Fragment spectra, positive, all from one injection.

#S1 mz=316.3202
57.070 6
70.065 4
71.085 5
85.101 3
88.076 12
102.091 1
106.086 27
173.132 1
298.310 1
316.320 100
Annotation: Composition C19H42NO2+; not identified further. Estimated probability 1.00. It comes off at 6.1 min.
Assigned peaks: 316.320 C19H42NO2+ precursor; 85.101 C6H13+; 71.085 C5H11+; 57.070 C4H9+

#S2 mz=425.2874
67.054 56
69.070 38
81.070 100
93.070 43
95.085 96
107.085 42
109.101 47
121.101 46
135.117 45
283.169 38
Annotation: Composition C24H41O6+; not identified further. Estimated probability 1.00. It comes off at 6.0 min.
Assigned peaks: 135.117 C10H15+; 109.101 C8H13+; 107.085 C8H11+; 95.085 C7H11+; 93.070 C7H9+; 81.070 C6H9+; 69.070 C5H9+; 67.054 C5H7+

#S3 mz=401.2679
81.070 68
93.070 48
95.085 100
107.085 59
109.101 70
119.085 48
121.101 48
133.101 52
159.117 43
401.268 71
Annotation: Level 3: related to the [M+H]+ ion of terpestacin, CC1=CCC2(C)C(=O)C(=O)C(=C(C)CO)C2CCC(C)C(O)CCC(C)=CCC1, with -H2 (-2.0157 Da). Formula C25H36O4, [M+H]+. Probably two fewer hydrogens (one more ring or double bond); the site is not known. The formula is firmer than the structure. It comes off at 6.1 min.
Assigned peaks: 401.268 C25H37O4+ precursor; 159.117 C12H15+; 133.101 C10H13+; 119.085 C9H11+; 109.101 C8H13+; 107.085 C8H11+; 95.085 C7H11+; 93.070 C7H9+; 81.070 C6H9+

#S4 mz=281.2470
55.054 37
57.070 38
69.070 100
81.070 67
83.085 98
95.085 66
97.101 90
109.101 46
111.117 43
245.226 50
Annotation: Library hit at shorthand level: FA 18:2 | C18H32O2 | [M+H]+. Belongs to fatty acid. It comes off at 6.0 min.
Assigned peaks: 245.226 C18H29+; 111.117 C8H15+; 109.101 C8H13+; 97.101 C7H13+; 95.085 C7H11+; 83.085 C6H11+; 81.070 C6H9+; 69.070 C5H9+; 57.070 C4H9+

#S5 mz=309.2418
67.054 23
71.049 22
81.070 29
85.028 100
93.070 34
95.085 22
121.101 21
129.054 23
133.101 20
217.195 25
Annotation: Composition C19H33O3+; not identified further. Estimated probability 1.00. It comes off at 6.1 min.
Assigned peaks: 217.195 C16H25+; 133.101 C10H13+; 129.054 C6H9O3+; 95.085 C7H11+; 93.070 C7H9+; 85.028 C4H5O2+; 81.070 C6H9+; 71.049 C4H7O+; 67.054 C5H7+

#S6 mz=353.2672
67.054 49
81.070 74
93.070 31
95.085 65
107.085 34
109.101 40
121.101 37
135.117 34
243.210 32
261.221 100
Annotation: Lipid MG 18:3 (C21H36O4, [M+H]+); chains and positions are not fixed. Estimated probability 0.93. It comes off at 5.9 min.
Assigned peaks: 261.221 C18H29O+; 243.210 C18H27+; 135.117 C10H15+; 109.101 C8H13+; 107.085 C8H11+; 95.085 C7H11+; 93.070 C7H9+; 81.070 C6H9+; 67.054 C5H7+

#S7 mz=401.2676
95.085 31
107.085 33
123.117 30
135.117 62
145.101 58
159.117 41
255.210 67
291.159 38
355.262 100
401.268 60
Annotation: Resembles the [M+H-2H2O]+ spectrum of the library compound (CC(C=CC(=O)O)C1CCC2C3CCC4CC(O)CCC4(C)C3CC(O)C12C, m/z 355.2632); the precursor differs by +CH2O2. Ion formula C25H37O4+. The link is tentative. It comes off at 5.7 min.
Assigned peaks: 401.268 C25H37O4+ precursor; 355.262 C24H35O2+; 291.159 C17H23O4+; 255.210 C19H27+; 159.117 C12H15+; 145.101 C11H13+; 135.117 C10H15+; 107.085 C8H11+; 95.085 C7H11+

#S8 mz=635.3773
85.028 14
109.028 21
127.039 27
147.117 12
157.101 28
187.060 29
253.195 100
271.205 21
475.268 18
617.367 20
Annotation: Ion C35H55O10+, likely [M+H]+ of C35H54O10; structure open. Class: Steroids and steroid derivatives. Estimated probability 0.98. It comes off at 5.7 min.
Assigned peaks: 617.367 C35H53O9+; 475.268 C27H39O7+; 271.205 C19H27O+; 253.195 C19H25+; 187.060 C8H11O5+; 157.101 C12H13+; 147.117 C11H15+; 127.039 C6H7O3+; 109.028 C6H5O2+; 85.028 C4H5O2+

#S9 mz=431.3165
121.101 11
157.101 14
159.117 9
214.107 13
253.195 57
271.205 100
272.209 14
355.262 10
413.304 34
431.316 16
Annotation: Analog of diosgenin (CC1CCC2(OC1)OC1CC3C4CC=C5CC(O)CCC5(C)C4CCC3(C)C1C2C); mass difference +15.9949, +O. Formula C27H42O4, [M+H]+. Treat the relationship as a lead only. It comes off at 5.6 min.
Assigned peaks: 431.316 C27H43O4+ precursor; 271.205 C19H27O+; 253.195 C19H25+; 159.117 C12H15+; 157.101 C12H13+

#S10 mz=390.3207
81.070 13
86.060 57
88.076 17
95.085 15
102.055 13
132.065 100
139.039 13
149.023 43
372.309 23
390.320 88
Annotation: Ion C21H44NO5+, likely [M+H]+ of C21H43NO5; structure open. Estimated probability 0.99. It comes off at 6.1 min.
Assigned peaks: 390.320 C21H44NO5+ precursor; 372.309 C21H42NO4+; 139.039 C7H7O3+; 132.065 C5H10NO3+; 102.055 C4H8NO2+; 95.085 C7H11+; 88.076 C4H10NO+; 86.060 C4H8NO+; 81.070 C6H9+

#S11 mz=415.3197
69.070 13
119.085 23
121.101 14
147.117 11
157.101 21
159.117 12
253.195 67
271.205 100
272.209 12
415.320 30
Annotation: diosgenin, C27H42O3, [M+H]+, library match (level 2). SMILES CC1CCC2(OC1)OC1CC3C4CC=C5CC(O)CCC5(C)C4CCC3(C)C1C2C. Class: Lipids and lipid-like molecules / Prenol lipids. It comes off at 5.9 min.
Assigned peaks: 415.320 C27H43O3+ precursor; 271.205 C19H27O+; 253.195 C19H25+; 159.117 C12H15+; 157.101 C12H13+; 147.117 C11H15+; 119.085 C9H11+

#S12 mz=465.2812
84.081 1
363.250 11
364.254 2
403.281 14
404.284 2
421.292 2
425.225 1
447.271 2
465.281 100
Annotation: Ion C24H42NaO7+, likely [M+Na]+ of C24H42O7; structure open. Estimated probability 0.99. It comes off at 6.1 min.
Assigned peaks: 465.281 C24H42NaO7+ precursor; 447.271 C24H40NaO6+; 421.292 C23H42NaO5+; 403.281 C23H40NaO4+; 363.250 C20H36NaO4+

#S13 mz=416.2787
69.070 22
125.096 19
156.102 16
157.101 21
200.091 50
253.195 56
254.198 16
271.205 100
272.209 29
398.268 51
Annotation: Ion C25H38NO4+, likely [M+H]+ of C25H37NO4; structure open. Estimated probability 0.96. It comes off at 6.1 min.
Possible structures for C25H37NO4 [M+H]+ (probability): CC1CC(C)C2C(C=CC(C3(C)OC3C)C2C(=O)C2=C(O)C(C(C)C)N(C)C2=O)C1 (20%); none of these (80%)
Assigned peaks: 398.268 C25H36NO3+; 271.205 C19H27O+; 253.195 C19H25+; 200.091 C9H14NO4+; 157.101 C12H13+; 156.102 C8H14NO2+; 125.096 C8H13O+; 69.070 C5H9+

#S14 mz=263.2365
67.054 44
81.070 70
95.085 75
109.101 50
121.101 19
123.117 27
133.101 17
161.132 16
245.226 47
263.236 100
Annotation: Composition C18H31O+; not identified further. Class: Fatty Acyls. Estimated probability 1.00. It comes off at 6.0 min.
Assigned peaks: 263.236 C18H31O+ precursor; 245.226 C18H29+; 161.132 C12H17+; 133.101 C10H13+; 123.117 C9H15+; 109.101 C8H13+; 95.085 C7H11+; 81.070 C6H9+; 67.054 C5H7+

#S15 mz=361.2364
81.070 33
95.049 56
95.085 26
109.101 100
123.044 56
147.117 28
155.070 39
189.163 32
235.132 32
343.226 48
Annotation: Composition C22H33O4+; not identified further. Class: Prenol lipids. Estimated probability 1.00. It comes off at 5.6 min.
Assigned peaks: 343.226 C22H31O3+; 235.132 C14H19O3+; 189.163 C14H21+; 155.070 C8H11O3+; 147.117 C11H15+; 123.044 C7H7O2+; 109.101 C8H13+; 95.085 C7H11+; 95.049 C6H7O+; 81.070 C6H9+

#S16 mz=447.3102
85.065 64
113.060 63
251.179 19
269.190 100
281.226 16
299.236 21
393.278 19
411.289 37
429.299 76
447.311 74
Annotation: Composition C27H43O5+; not identified further. Class: Steroids and steroid derivatives. Estimated probability 1.00. It comes off at 6.1 min.
Assigned peaks: 447.311 C27H43O5+ precursor; 429.299 C27H41O4+; 411.289 C27H39O3+; 393.278 C27H37O2+; 299.236 C21H31O+; 281.226 C21H29+; 269.190 C19H25O+; 113.060 C6H9O2+; 85.065 C5H9O+

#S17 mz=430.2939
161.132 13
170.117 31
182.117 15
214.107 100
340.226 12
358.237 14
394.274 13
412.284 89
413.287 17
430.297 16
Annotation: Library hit: CCC(C)c1c(O)c(C(=O)C2C3C(C)CC(C)CC3C=CC2C2(C)OC2C)c(O)n1C; C26H39NO4; [M+H]+. It comes off at 6.0 min.
Assigned peaks: 430.297 C26H40NO4+ precursor; 412.284 C26H38NO3+; 394.274 C26H36NO2+; 358.237 C22H32NO3+ (*C1C=CC2CC(C)CC(C)C2C1C(=O)c1c(O)c(C(C)CC)n(C)c1O); 340.226 C22H30NO2+; 214.107 C10H16NO4+; 182.117 C10H16NO2+; 170.117 C9H16NO2+ (*c1c(O)c(C(C)CC)n(C)c1O); 161.132 C12H17+

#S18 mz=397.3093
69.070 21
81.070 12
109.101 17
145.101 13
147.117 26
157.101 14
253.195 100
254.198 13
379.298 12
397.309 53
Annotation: Composition C27H41O2+; not identified further. Estimated probability 1.00. It comes off at 6.0 min.
Assigned peaks: 397.309 C27H41O2+ precursor; 379.298 C27H39O+; 253.195 C19H25+; 157.101 C12H13+; 147.117 C11H15+; 145.101 C11H13+; 109.101 C8H13+; 81.070 C6H9+; 69.070 C5H9+

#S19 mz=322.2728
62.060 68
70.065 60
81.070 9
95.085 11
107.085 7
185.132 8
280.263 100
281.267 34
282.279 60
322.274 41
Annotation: N-acylethanolamine; NAE 18:3; C20H35NO2; [M+H]+. It comes off at 5.6 min.
Assigned peaks: 322.274 C20H36NO2+ precursor; 280.263 C18H34NO+; 107.085 C8H11+; 95.085 C7H11+; 81.070 C6H9+; 70.065 C4H8N+; 62.060 C2H8NO+

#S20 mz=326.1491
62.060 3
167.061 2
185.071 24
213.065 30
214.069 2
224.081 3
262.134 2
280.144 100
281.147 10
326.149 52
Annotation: Ion C18H20N3O3+, likely [M+H]+ of C18H19N3O3; structure open. Estimated probability 1.00. It comes off at 5.9 min.
Possible structures for C18H19N3O3 [M+H]+ (probability): CCC(C)C(NC(=O)c1cc2c(cn1)[nH]c1ccccc12)C(=O)O (5%); CC(C)CC(NC(=O)c1nccc2c1[nH]c1ccccc12)C(=O)O (in silico) (4%); CC(C)CC(NC(=O)c1cc2c(cn1)[nH]c1ccccc12)C(=O)O (3%); none of these (88%)
Assigned peaks: 326.149 C18H20N3O3+ precursor; 280.144 C17H18N3O+; 213.065 C12H9N2O2+; 185.071 C11H9N2O+

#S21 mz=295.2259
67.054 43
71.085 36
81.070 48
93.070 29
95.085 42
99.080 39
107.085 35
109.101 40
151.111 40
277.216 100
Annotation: Composition C18H31O3+; not identified further. Estimated probability 1.00. It comes off at 5.6 min.
Assigned peaks: 277.216 C18H29O2+; 151.111 C10H15O+; 109.101 C8H13+; 107.085 C8H11+; 99.080 C6H11O+; 95.085 C7H11+; 93.070 C7H9+; 81.070 C6H9+; 71.085 C5H11+; 67.054 C5H7+

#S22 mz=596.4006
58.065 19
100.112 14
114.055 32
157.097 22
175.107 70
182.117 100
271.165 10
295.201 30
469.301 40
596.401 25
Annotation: Ion C30H54N5O7+, likely [M+H]+ of C30H53N5O7; structure open. Class: Peptidomimetics. Estimated probability 0.99. It comes off at 5.9 min.
Assigned peaks: 596.401 C30H54N5O7+ precursor; 469.301 C23H41N4O6+; 295.201 C16H27N2O3+; 271.165 C13H23N2O4+; 182.117 C10H16NO2+; 175.107 C7H15N2O3+; 157.097 C7H13N2O2+; 114.055 C5H8NO2+; 100.112 C6H14N+; 58.065 C3H8N+

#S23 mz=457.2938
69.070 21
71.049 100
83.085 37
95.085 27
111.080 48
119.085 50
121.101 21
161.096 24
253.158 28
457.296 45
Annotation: Composition C28H41O5+; not identified further. Estimated probability 1.00. It comes off at 5.7 min.
Assigned peaks: 457.296 C28H41O5+ precursor; 253.158 C18H21O+; 161.096 C11H13O+; 119.085 C9H11+; 111.080 C7H11O+; 95.085 C7H11+; 83.085 C6H11+; 71.049 C4H7O+; 69.070 C5H9+

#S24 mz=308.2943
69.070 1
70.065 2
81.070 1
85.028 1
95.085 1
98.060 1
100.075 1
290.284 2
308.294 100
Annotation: Composition C20H38NO+; not identified further. Estimated probability 0.99. It comes off at 6.0 min.
Assigned peaks: 308.294 C20H38NO+ precursor; 290.284 C20H36N+; 100.075 C5H10NO+; 98.060 C5H8NO+; 95.085 C7H11+; 81.070 C6H9+; 70.065 C4H8N+; 69.070 C5H9+

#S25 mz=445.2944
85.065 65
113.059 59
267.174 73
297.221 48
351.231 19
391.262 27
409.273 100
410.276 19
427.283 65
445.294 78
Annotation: Composition C27H41O5+; not identified further. Estimated probability 1.00. It comes off at 5.6 min.
Assigned peaks: 445.294 C27H41O5+ precursor; 427.283 C27H39O4+; 409.273 C27H37O3+; 391.262 C27H35O2+; 351.231 C24H31O2+; 297.221 C21H29O+; 267.174 C19H23O+; 113.059 C6H9O2+; 85.065 C5H9O+

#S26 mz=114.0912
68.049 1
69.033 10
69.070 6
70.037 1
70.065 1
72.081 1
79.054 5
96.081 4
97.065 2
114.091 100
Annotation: Composition C6H12NO+; not identified further. Estimated probability 1.00. It comes off at 5.7 min.
Assigned peaks: 114.091 C6H12NO+ precursor; 97.065 C6H9O+; 96.081 C6H10N+; 79.054 C6H7+; 72.081 C4H10N+; 70.065 C4H8N+; 69.070 C5H9+; 69.033 C4H5O+; 68.049 C4H6N+

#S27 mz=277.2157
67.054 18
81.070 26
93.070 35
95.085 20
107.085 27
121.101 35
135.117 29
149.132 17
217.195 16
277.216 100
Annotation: Precursor ion composition C18H29O2+; no structure assigned. It comes off at 6.1 min.
Assigned peaks: 277.216 C18H29O2+ precursor; 217.195 C16H25+; 149.132 C11H17+; 135.117 C10H15+; 107.085 C8H11+; 95.085 C7H11+; 93.070 C7H9+; 81.070 C6H9+; 67.054 C5H7+

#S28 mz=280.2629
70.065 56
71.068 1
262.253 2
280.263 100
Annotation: Composition C18H34NO+; not identified further. Estimated probability 0.99. It comes off at 5.7 min.
Assigned peaks: 280.263 C18H34NO+ precursor; 70.065 C4H8N+

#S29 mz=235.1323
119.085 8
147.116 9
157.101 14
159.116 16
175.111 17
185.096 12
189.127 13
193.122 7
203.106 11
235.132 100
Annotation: Composition C14H19O3+; not identified further. Class: Pyrans. Estimated probability 1.00. It comes off at 5.8 min.
Assigned peaks: 235.132 C14H19O3+ precursor; 203.106 C13H15O2+; 193.122 C12H17O2+; 189.127 C13H17O+; 185.096 C13H13O+; 175.111 C12H15O+; 159.116 C12H15+; 157.101 C12H13+; 147.116 C11H15+; 119.085 C9H11+

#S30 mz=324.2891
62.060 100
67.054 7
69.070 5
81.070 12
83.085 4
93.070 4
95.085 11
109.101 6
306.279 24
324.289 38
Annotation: Lipid NAE 18:2 (C20H37NO2, [M+H]+); chains and positions are not fixed. Estimated probability 0.97. It comes off at 5.9 min.
Assigned peaks: 324.289 C20H38NO2+ precursor; 306.279 C20H36NO+; 109.101 C8H13+; 95.085 C7H11+; 93.070 C7H9+; 83.085 C6H11+; 81.070 C6H9+; 69.070 C5H9+; 67.054 C5H7+; 62.060 C2H8NO+

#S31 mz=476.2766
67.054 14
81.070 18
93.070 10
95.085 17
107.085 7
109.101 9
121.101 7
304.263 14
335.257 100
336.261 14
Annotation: Lipid: LPE 18:3 (C23H42NO7P, [M+H]+). It comes off at 5.8 min.
Assigned peaks: 335.257 C21H35O3+; 304.263 C20H34NO+; 109.101 C8H13+; 107.085 C8H11+; 95.085 C7H11+; 93.070 C7H9+; 81.070 C6H9+; 67.054 C5H7+

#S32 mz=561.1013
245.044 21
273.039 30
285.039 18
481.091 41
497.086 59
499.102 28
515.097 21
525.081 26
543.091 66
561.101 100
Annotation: Ion C29H21O12+, likely [M+H]+ of C29H20O12; structure open. Estimated probability 0.98. It comes off at 5.6 min.
Possible structures for C29H20O12 [M+H]+ (probability): Alternarlactone B, COc1cc(O)c2c(c1)C1=CC(=O)C3(O)Oc4c(O)cc5oc(=O)c6c(O)cc(OC)cc6c5c4C3C1(C)OC2=O (13%); Verrulactone E, COc1cc(O)c2c(c1)C1=CC(=O)C3(O)c4c(OC)cc(O)c5c(=O)oc6cc(O)c(O)c(c6c45)C3C1(C)OC2=O (10%); none of these (77%)
Assigned peaks: 561.101 C29H21O12+ precursor; 543.091 C29H19O11+; 525.081 C29H17O10+; 515.097 C28H19O10+; 499.102 C28H19O9+; 497.086 C28H17O9+; 481.091 C28H17O8+; 285.039 C15H9O6+; 273.039 C14H9O6+; 245.044 C13H9O5+

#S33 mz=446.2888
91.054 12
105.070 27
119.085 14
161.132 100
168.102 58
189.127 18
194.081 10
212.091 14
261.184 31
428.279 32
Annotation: Composition C26H40NO5+; not identified further. Estimated probability 0.98. It comes off at 5.8 min.
Assigned peaks: 428.279 C26H38NO4+; 261.184 C17H25O2+; 212.091 C10H14NO4+; 194.081 C10H12NO3+; 189.127 C13H17O+; 168.102 C9H14NO2+; 161.132 C12H17+; 119.085 C9H11+; 105.070 C8H9+; 91.054 C7H7+

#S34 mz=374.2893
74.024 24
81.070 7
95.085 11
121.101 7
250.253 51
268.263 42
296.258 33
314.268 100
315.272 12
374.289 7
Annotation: Ion C20H40NO5+, likely [M+H]+ of C20H39NO5; structure open. Class: Carboxylic acids and derivatives. Estimated probability 0.96. It comes off at 5.6 min.
Possible structures for C20H39NO5 [M+H]+ (probability): CCCCCCCCCCCCCC(CC(O)C(N)C(=O)O)OC(C)=O (in silico) (12%); none of these (88%)
Assigned peaks: 374.289 C20H40NO5+ precursor; 314.268 C18H36NO3+; 296.258 C18H34NO2+; 268.263 C17H34NO+; 250.253 C17H32N+; 95.085 C7H11+; 81.070 C6H9+; 74.024 C2H4NO2+

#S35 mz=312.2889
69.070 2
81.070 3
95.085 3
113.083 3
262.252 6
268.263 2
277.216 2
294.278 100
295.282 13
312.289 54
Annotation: Ion C19H38NO2+, likely [M+H]+ of C19H37NO2; structure open. Estimated probability 0.81. It comes off at 5.9 min.
Assigned peaks: 312.289 C19H38NO2+ precursor; 294.278 C19H36NO+; 262.252 C18H32N+

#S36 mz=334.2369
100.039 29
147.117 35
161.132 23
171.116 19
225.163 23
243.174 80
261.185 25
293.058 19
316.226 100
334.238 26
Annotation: Composition C20H32NO3+; not identified further. Estimated probability 0.99. It comes off at 6.0 min.
Assigned peaks: 334.238 C20H32NO3+ precursor; 316.226 C20H30NO2+; 261.185 C17H25O2+; 243.174 C17H23O+; 225.163 C17H21+; 171.116 C13H15+; 161.132 C12H17+; 147.117 C11H15+; 100.039 C4H6NO2+

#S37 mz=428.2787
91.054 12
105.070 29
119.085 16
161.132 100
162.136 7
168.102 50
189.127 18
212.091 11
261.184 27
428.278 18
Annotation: Composition C26H38NO4+; not identified further. Estimated probability 0.98. It comes off at 5.8 min.
Assigned peaks: 428.278 C26H38NO4+ precursor; 261.184 C17H25O2+; 212.091 C10H14NO4+; 189.127 C13H17O+; 168.102 C9H14NO2+; 161.132 C12H17+; 119.085 C9H11+; 105.070 C8H9+; 91.054 C7H7+

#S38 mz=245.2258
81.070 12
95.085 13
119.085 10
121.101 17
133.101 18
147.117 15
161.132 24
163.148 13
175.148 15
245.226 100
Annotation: Composition C18H29+; not identified further. Estimated probability 1.00. It comes off at 6.1 min.
Assigned peaks: 245.226 C18H29+ precursor; 175.148 C13H19+; 163.148 C12H19+; 161.132 C12H17+; 147.117 C11H15+; 133.101 C10H13+; 119.085 C9H11+; 95.085 C7H11+; 81.070 C6H9+

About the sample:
Organism or sample type: Alternaria
MS platform: Q Exactive
Extract: ethyl acetate
Material: fungal culture extract
Time: 3 weeks
Method: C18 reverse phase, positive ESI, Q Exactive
Study: Chemical and Genetic Fungal Diversity
Tags: LCMS, ALTERNARIA
